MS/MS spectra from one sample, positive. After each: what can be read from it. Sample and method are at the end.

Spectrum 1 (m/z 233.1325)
233.133, 100 precursor
219.116, 3 C17H15+ loss of CH2
218.105, 7
205.103, 2 C16H13+ loss of C2H4
204.091, 8
203.085, 11 C16H11+ loss of C2H6
195.992, 3
192.055, 3
191.085, 11 C15H11+ loss of C3H6
178.079, 3
129.070, 3 C10H9+ loss of C8H8
105.069, 6 C8H9+ loss of C10H8
91.057, 11
91.029, 3
Interpretation: The ion is C18H17+. Class: Dibenzocycloheptenes. Estimated probability 1.00. Elutes at 4.1 min.

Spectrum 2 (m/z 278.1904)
278.191, 100 precursor
234.143, 2
233.134, 17 C18H17+ loss of C2H7N
233.102, 2
218.108, 5
205.099, 4 C16H13+ loss of C4H11N
204.090, 2
203.089, 2
192.079, 2 C14H10N+ loss of C6H14
191.087, 7 C15H11+ loss of C5H13N
178.077, 3
117.071, 4 C9H9+ loss of C11H15N
105.070, 4 C8H9+ loss of C12H15N
91.056, 4 C7H7+ loss of C13H17N
Interpretation: The ion is C20H24N+. Estimated probability 1.00. Elutes at 4.2 min.

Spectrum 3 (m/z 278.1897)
278.192, 100 precursor
234.119, 1
233.133, 12 C18H17+ loss of C2H7N
218.106, 2
218.091, 2
205.102, 1 C16H13+ loss of C4H11N
204.089, 1
191.084, 4 C15H11+ loss of C5H13N
191.020, 1
179.087, 2 C14H11+ loss of C6H13N
178.071, 1
117.070, 3 C9H9+ loss of C11H15N
105.074, 1
91.055, 3 C7H7+ loss of C13H17N
Interpretation: The ion is C20H24N+. Estimated probability 1.00. Elutes at 4.3 min.

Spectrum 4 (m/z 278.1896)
278.191, 100 precursor
234.138, 5
233.132, 13 C18H17+ loss of C2H7N
219.111, 3
218.106, 2
205.101, 6 C16H13+ loss of C4H11N
202.081, 3
191.084, 8 C15H11+ loss of C5H13N
180.093, 2
178.078, 6
117.071, 3 C9H9+ loss of C11H15N
105.069, 6 C8H9+ loss of C12H15N
91.054, 7 C7H7+ loss of C13H17N
83.021, 2
Interpretation: The ion is C20H24N+. Class: Dibenzocycloheptenes. Estimated probability 1.00. Elutes at 4.3 min.

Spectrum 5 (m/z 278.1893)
278.190, 100 precursor
234.128, 4 C17H16N+ loss of C3H8
233.135, 25 C18H17+ loss of C2H7N
218.110, 5
205.102, 8 C16H13+ loss of C4H11N
193.097, 3
192.103, 4
191.080, 7
179.078, 4
178.076, 10
156.084, 3
117.066, 3
115.052, 3
91.058, 8
Interpretation: The ion is C20H24N+. Estimated probability 1.00. Elutes at 4.3 min.

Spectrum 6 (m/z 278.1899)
278.188, 100 precursor
237.120, 6
234.137, 8
233.132, 31 C18H17+ loss of C2H7N
221.003, 12
219.110, 6
218.108, 7
215.046, 6
205.085, 8
191.087, 6 C15H11+ loss of C5H13N
179.086, 12 C14H11+ loss of C6H13N
178.079, 8
108.035, 11
Interpretation: The ion is C20H24N+. Estimated probability 0.93. Elutes at 4.8 min.

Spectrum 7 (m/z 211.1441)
211.145, 100 precursor
193.079, 4
192.136, 5
183.147, 4 C10H19N2O+ loss of CO
156.158, 5
98.060, 10 C5H8NO+ loss of C6H11NO
Interpretation: Likely formula C11H18N2O2 ([M+H]+, ion C11H19N2O2+). Estimated probability 0.92. Elutes at 9.0 min.
Structure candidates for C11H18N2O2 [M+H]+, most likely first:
Cyclo(proline-leucine), CC(C)CC1NC(=O)C2CCCN2C1=O: 30%
other: 70%

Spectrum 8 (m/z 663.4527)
663.454, 100 precursor
608.399, 9
607.385, 31
552.341, 9
552.307, 7
551.330, 34 C34H48O4P+ loss of C8H16
496.273, 14
495.261, 32
440.210, 7
439.202, 24 C26H32O4P+
384.124, 7
383.139, 33 C22H24O4P+
328.079, 8
327.077, 23
Interpretation: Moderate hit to Tris(2,4-di-tert-butylphenyl)phosphate, CC(C)(C)c1ccc(OP(=O)(Oc2ccc(C(C)(C)C)cc2C(C)(C)C)Oc2ccc(C(C)(C)C)cc2C(C)(C)C)c(C(C)(C)C)c1; C42H63O4P as [M+H]+. The formula is firmer than the structure. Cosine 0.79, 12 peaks. Elutes at 9.0 min.

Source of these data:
Instrument: maXis
Run type: pooled QC
Title: Staphylococcus healthy skin isolates
